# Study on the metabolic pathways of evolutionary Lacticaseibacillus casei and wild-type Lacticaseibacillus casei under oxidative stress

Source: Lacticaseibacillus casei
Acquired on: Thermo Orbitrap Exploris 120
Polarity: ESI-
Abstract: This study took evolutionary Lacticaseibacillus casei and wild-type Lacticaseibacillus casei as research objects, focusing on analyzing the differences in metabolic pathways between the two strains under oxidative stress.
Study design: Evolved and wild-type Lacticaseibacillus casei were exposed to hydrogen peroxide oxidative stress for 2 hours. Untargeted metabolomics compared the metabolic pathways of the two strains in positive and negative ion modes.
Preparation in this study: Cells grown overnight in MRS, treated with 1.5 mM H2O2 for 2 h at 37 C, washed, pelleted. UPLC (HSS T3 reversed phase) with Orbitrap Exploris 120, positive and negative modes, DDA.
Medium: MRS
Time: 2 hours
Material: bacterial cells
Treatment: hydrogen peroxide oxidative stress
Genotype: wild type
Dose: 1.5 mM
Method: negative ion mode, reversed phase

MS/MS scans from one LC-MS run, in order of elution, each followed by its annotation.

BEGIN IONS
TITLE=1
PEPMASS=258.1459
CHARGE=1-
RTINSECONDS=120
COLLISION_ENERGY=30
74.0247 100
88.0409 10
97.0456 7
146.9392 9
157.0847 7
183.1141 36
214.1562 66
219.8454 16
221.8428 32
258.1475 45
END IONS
The ion is C11H20N3O4-. Confidence 1.00.
Fragment ions: m/z 258.1475 C11H20N3O4- precursor | m/z 214.1562 C10H20N3O2- | m/z 183.1141 C9H15N2O2- | m/z 88.0409 C3H6NO2- | m/z 74.0247 C2H4NO2-

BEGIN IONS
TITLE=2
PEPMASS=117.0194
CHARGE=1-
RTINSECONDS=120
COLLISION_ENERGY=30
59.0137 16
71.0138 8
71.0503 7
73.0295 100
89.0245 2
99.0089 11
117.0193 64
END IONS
The ion is C4H5O4-. Confidence 1.00.
Fragment ions: m/z 117.0193 C4H5O4- precursor | m/z 99.0089 C4H3O3- | m/z 73.0295 C3H5O2- | m/z 71.0138 C3H3O2- | m/z 59.0137 C2H3O2-

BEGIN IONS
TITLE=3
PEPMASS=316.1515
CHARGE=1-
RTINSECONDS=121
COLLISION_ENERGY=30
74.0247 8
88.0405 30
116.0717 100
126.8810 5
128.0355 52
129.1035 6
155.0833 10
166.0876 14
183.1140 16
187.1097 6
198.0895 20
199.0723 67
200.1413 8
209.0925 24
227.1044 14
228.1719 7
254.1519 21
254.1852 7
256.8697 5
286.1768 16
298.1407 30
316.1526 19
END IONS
The ion is C13H22N3O6-. Confidence 1.00.
Fragment ions: m/z 316.1526 C13H22N3O6- precursor | m/z 298.1407 C13H20N3O5- | m/z 254.1519 C12H20N3O3- | m/z 228.1719 C11H22N3O2- | m/z 227.1044 C10H15N2O4- | m/z 209.0925 C10H13N2O3- | m/z 200.1413 C9H18N3O2- | m/z 199.0723 C8H11N2O4- | m/z 198.0895 C10H14O4-• | m/z 187.1097 C8H15N2O3- | m/z 183.1140 C9H15N2O2- | m/z 166.0876 C9H12NO2- | m/z 155.0833 C7H11N2O2- | m/z 129.1035 C6H13N2O- | m/z 128.0355 C5H6NO3- | m/z 116.0717 C5H10NO2- | m/z 88.0405 C3H6NO2- | m/z 74.0247 C2H4NO2-

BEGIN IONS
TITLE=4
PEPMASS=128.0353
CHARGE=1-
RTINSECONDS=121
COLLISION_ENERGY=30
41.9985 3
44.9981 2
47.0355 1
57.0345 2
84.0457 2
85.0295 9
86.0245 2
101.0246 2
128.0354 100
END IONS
The ion is C5H6NO3-. May be an in-source fragment. Confidence 1.00.
Fragment ions: m/z 128.0354 C5H6NO3- precursor | m/z 101.0246 C4H5O3- | m/z 86.0245 C3H4NO2- | m/z 85.0295 C4H5O2- | m/z 84.0457 C4H6NO- | m/z 57.0345 C3H5O- | m/z 44.9981 CHO2- | m/z 41.9985 CNO-

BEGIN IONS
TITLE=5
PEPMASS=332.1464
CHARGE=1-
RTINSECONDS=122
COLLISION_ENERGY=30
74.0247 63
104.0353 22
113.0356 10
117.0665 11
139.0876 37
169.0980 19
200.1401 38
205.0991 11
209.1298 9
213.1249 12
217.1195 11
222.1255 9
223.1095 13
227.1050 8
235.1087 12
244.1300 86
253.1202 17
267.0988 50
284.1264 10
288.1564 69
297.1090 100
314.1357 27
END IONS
Likely formula C13H23N3O7 ([M-H]-, ion C13H22N3O7-). Confidence 1.00.
Structure candidates for C13H23N3O7 [M-H]-, most likely first: Asp-Leu-Ser, CC(C)CC(NC(=O)C(N)CC(=O)O)C(=O)NC(CO)C(=O)O 0.10 | Asp-Ile-Ser, CCC(C)C(NC(=O)C(N)CC(=O)O)C(=O)NC(CO)C(=O)O 0.06 | something else 0.84
Fragment ions: m/z 314.1357 C13H20N3O6- | m/z 297.1090 C13H17N2O6- | m/z 288.1564 C12H22N3O5- | m/z 267.0988 C12H15N2O5- | m/z 253.1202 C12H17N2O4- | m/z 244.1300 C10H18N3O4- | m/z 235.1087 C12H15N2O3- | m/z 223.1095 C11H15N2O3- | m/z 222.1255 C11H16N3O2- | m/z 217.1195 C9H17N2O4- | m/z 213.1249 C10H17N2O3- | m/z 209.1298 C11H17N2O2- | m/z 205.0991 C11H13N2O2- | m/z 200.1401 C9H18N3O2- | m/z 169.0980 C8H13N2O2- | m/z 139.0876 C7H11N2O- | m/z 117.0665 C4H9N2O2- | m/z 113.0356 C4H5N2O2- | m/z 104.0353 C3H6NO3- | m/z 74.0247 C2H4NO2-

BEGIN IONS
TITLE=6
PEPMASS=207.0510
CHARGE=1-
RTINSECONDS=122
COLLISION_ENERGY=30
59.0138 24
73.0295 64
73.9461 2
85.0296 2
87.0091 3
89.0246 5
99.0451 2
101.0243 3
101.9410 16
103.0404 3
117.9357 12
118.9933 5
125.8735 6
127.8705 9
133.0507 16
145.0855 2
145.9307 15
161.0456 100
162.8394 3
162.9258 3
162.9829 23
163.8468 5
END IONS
The ion is C7H11O7-. Confidence 1.00.
Fragment ions: m/z 161.0456 C6H9O5- | m/z 133.0507 C5H9O4- | m/z 89.0246 C3H5O3- | m/z 73.0295 C3H5O2- | m/z 59.0138 C2H3O2-

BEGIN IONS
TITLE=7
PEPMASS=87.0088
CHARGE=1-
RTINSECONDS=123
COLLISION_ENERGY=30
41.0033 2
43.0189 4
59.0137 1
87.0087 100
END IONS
The ion is C3H3O3-. Confidence 1.00.
Fragment ions: m/z 87.0087 C3H3O3- precursor | m/z 59.0137 C2H3O2- | m/z 43.0189 C2H3O- | m/z 41.0033 C2HO-

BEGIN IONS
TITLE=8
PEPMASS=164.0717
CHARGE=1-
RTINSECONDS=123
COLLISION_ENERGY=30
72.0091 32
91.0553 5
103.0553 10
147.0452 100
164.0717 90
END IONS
The ion is C9H10NO2-. May be an in-source fragment. Confidence 1.00.
Fragment ions: m/z 164.0717 C9H10NO2- precursor | m/z 147.0452 C9H7O2- | m/z 103.0553 C8H7- | m/z 91.0553 C7H7- | m/z 72.0091 C2H2NO2-

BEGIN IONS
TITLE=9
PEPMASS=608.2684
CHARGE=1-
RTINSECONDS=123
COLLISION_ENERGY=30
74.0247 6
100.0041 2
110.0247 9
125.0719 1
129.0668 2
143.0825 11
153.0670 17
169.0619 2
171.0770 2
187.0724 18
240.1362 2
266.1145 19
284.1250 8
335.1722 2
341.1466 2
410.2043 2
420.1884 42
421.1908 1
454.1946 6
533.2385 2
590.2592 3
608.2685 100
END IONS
The ion is C26H38N7O10-. Confidence 0.98.
Fragment ions: m/z 608.2685 C26H38N7O10- precursor | m/z 590.2592 C26H36N7O9- | m/z 454.1946 C19H28N5O8- | m/z 341.1466 C14H21N4O6- | m/z 335.1722 C16H23N4O4- | m/z 284.1250 C12H18N3O5- | m/z 266.1145 C12H16N3O4- | m/z 240.1362 C11H18N3O3- | m/z 187.0724 C7H11N2O4- | m/z 171.0770 C7H11N2O3- | m/z 153.0670 C7H9N2O2- | m/z 143.0825 C6H11N2O2- | m/z 129.0668 C5H9N2O2- | m/z 110.0247 C5H4NO2- | m/z 100.0041 C3H2NO3- | m/z 74.0247 C2H4NO2-

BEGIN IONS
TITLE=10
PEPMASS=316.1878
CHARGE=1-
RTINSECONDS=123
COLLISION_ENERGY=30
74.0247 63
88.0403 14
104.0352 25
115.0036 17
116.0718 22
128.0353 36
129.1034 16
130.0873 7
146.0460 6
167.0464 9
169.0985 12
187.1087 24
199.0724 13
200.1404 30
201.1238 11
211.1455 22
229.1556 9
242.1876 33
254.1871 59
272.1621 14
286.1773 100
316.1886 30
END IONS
Likely formula C14H27N3O5 ([M-H]-, ion C14H26N3O5-). Confidence 0.99.
Fragment ions: m/z 316.1886 C14H26N3O5- precursor | m/z 286.1773 C13H24N3O4- | m/z 272.1621 C12H22N3O4- | m/z 254.1871 C13H24N3O2- | m/z 242.1876 C12H24N3O2- | m/z 229.1556 C11H21N2O3- | m/z 211.1455 C11H19N2O2- | m/z 201.1238 C9H17N2O3- | m/z 200.1404 C9H18N3O2- | m/z 199.0724 C8H11N2O4- | m/z 187.1087 C8H15N2O3- | m/z 169.0985 C8H13N2O2- | m/z 167.0464 C7H7N2O3- | m/z 146.0460 C5H8NO4- | m/z 130.0873 C6H12NO2- | m/z 129.1034 C6H13N2O- | m/z 128.0353 C5H6NO3- | m/z 116.0718 C5H10NO2- | m/z 115.0036 C4H3O4- | m/z 104.0352 C3H6NO3- | m/z 88.0403 C3H6NO2- | m/z 74.0247 C2H4NO2-

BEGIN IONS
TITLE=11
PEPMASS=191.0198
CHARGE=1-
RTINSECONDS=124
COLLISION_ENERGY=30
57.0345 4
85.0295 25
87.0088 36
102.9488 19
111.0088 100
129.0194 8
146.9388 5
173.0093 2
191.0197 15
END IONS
Neutral formula C6H8O7 ([M-H]-); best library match Citric acid, SMILES O=C(O)CC(O)(CC(=O)O)C(=O)O.
Fragment ions: m/z 191.0197 C6H7O7- precursor | m/z 173.0093 C6H5O6- | m/z 129.0194 C5H5O4- | m/z 111.0088 C5H3O3- | m/z 87.0088 C3H3O3- | m/z 85.0295 C4H5O2- | m/z 57.0345 C3H5O-

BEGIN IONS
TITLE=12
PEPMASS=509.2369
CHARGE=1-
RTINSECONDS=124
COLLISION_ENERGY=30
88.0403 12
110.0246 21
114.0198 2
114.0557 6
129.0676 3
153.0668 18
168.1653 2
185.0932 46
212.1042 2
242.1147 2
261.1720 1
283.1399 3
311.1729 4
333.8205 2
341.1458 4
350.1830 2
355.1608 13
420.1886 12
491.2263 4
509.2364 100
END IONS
The ion is C22H33N6O8-. Confidence 0.99.
Fragment ions: m/z 509.2364 C22H33N6O8- precursor | m/z 491.2263 C22H31N6O7- | m/z 420.1886 C19H26N5O6- | m/z 341.1458 C14H21N4O6- | m/z 311.1729 C14H23N4O4- | m/z 283.1399 C11H23O8- | m/z 212.1042 C9H14N3O3- | m/z 185.0932 C8H13N2O3- | m/z 153.0668 C7H9N2O2- | m/z 129.0676 C5H9N2O2- | m/z 114.0557 C5H8NO2- | m/z 110.0246 C5H4NO2- | m/z 88.0403 C3H6NO2-

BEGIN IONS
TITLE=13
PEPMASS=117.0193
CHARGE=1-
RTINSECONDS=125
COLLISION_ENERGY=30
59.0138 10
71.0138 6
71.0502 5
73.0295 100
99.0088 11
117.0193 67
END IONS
The ion is C4H5O4-. Confidence 1.00.
Fragment ions: m/z 117.0193 C4H5O4- precursor | m/z 99.0088 C4H3O3- | m/z 73.0295 C3H5O2- | m/z 71.0138 C3H3O2- | m/z 59.0138 C2H3O2-

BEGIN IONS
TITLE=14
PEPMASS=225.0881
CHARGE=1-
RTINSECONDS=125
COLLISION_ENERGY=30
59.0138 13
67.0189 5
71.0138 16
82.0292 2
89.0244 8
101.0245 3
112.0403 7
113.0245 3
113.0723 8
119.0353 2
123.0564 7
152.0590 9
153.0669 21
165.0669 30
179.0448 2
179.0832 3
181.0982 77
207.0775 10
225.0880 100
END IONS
The ion is C10H13N2O4-. Confidence 1.00.
Fragment ions: m/z 225.0880 C10H13N2O4- precursor | m/z 207.0775 C10H11N2O3- | m/z 181.0982 C9H13N2O2- | m/z 165.0669 C8H9N2O2- | m/z 153.0669 C7H9N2O2- | m/z 152.0590 C7H8N2O2-• | m/z 123.0564 C6H7N2O- | m/z 113.0723 C5H9N2O- | m/z 112.0403 C5H6NO2- | m/z 101.0245 C4H5O3- | m/z 89.0244 C3H5O3- | m/z 71.0138 C3H3O2- | m/z 67.0189 C4H3O- | m/z 59.0138 C2H3O2-

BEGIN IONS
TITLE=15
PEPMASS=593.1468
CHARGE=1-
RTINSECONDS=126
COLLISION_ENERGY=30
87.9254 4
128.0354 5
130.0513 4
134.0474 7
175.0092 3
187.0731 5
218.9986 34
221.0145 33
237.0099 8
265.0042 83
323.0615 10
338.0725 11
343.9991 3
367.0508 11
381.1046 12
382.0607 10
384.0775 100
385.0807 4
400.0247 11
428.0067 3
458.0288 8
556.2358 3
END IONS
No confident match or formula.

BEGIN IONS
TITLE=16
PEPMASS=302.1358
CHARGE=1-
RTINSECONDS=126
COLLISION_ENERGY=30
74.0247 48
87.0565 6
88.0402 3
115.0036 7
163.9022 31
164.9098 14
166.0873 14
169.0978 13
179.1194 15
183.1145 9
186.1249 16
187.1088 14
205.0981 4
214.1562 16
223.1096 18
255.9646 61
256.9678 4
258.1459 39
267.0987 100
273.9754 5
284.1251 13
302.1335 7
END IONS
Likely formula C12H21N3O6 ([M-H]-, ion C12H20N3O6-). Confidence 1.00.
Fragment ions: m/z 302.1335 C12H20N3O6- precursor | m/z 284.1251 C12H18N3O5- | m/z 267.0987 C12H15N2O5- | m/z 258.1459 C11H20N3O4- | m/z 223.1096 C11H15N2O3- | m/z 214.1562 C10H20N3O2- | m/z 187.1088 C8H15N2O3- | m/z 186.1249 C8H16N3O2- | m/z 183.1145 C9H15N2O2- | m/z 179.1194 C10H15N2O- | m/z 169.0978 C8H13N2O2- | m/z 166.0873 C9H12NO2- | m/z 115.0036 C4H3O4- | m/z 87.0565 C3H7N2O- | m/z 74.0247 C2H4NO2-

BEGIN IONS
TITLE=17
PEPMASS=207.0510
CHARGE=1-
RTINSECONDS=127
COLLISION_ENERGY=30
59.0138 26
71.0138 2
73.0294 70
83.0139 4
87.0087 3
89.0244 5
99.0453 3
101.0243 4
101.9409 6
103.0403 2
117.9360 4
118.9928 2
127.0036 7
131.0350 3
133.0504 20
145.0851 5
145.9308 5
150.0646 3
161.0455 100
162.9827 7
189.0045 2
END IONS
The ion is C7H11O7-. Confidence 1.00.
Fragment ions: m/z 161.0455 C6H9O5- | m/z 133.0504 C5H9O4- | m/z 127.0036 C5H3O4- | m/z 101.0243 C4H5O3- | m/z 89.0244 C3H5O3- | m/z 83.0139 C4H3O2- | m/z 73.0294 C3H5O2- | m/z 59.0138 C2H3O2-

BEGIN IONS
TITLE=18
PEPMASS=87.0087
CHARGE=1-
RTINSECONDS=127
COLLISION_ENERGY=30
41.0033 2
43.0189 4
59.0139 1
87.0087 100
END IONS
The ion is C3H3O3-. Confidence 1.00.
Fragment ions: m/z 87.0087 C3H3O3- precursor | m/z 59.0139 C2H3O2- | m/z 43.0189 C2H3O- | m/z 41.0033 C2HO-

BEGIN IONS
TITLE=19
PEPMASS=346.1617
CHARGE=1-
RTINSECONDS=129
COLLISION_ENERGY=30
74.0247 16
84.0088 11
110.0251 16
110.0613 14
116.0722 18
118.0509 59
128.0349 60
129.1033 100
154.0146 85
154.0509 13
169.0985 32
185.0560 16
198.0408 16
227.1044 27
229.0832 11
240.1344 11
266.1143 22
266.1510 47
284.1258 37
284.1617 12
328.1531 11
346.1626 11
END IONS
Likely formula C14H25N3O7 ([M-H]-, ion C14H24N3O7-). Confidence 1.00.
Structure candidates for C14H25N3O7 [M-H]-, most likely first: Leu-Asp-Thr, CC(C)CC(N)C(=O)NC(CC(=O)O)C(=O)NC(C(=O)O)C(C)O 0.08 | Ile-Asp-Thr, CCC(C)C(N)C(=O)NC(CC(=O)O)C(=O)NC(C(=O)O)C(C)O 0.07 | something else 0.85
Fragment ions: m/z 346.1626 C14H24N3O7- precursor | m/z 284.1617 C13H22N3O4- | m/z 284.1258 C12H18N3O5- | m/z 266.1510 C13H20N3O3- | m/z 266.1143 C12H16N3O4- | m/z 240.1344 C11H18N3O3- | m/z 229.0832 C9H13N2O5- | m/z 227.1044 C10H15N2O4- | m/z 198.0408 C8H8NO5- | m/z 185.0560 C7H9N2O4- | m/z 169.0985 C8H13N2O2- | m/z 154.0509 C7H8NO3- | m/z 154.0146 C6H4NO4- | m/z 129.1033 C6H13N2O- | m/z 128.0349 C5H6NO3- | m/z 118.0509 C4H8NO3- | m/z 116.0722 C5H10NO2- | m/z 110.0613 C6H8NO- | m/z 110.0251 C5H4NO2- | m/z 84.0088 C3H2NO2- | m/z 74.0247 C2H4NO2-

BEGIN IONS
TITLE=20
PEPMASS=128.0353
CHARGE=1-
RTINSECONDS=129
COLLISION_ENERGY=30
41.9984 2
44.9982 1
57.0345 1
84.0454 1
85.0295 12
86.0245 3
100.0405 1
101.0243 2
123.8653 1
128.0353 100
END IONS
The ion is C5H6NO3-. May be an in-source fragment. Confidence 1.00.
Fragment ions: m/z 128.0353 C5H6NO3- precursor | m/z 101.0243 C4H5O3- | m/z 100.0405 C4H6NO2- | m/z 86.0245 C3H4NO2- | m/z 85.0295 C4H5O2- | m/z 84.0454 C4H6NO- | m/z 57.0345 C3H5O- | m/z 44.9982 CHO2- | m/z 41.9984 CNO-
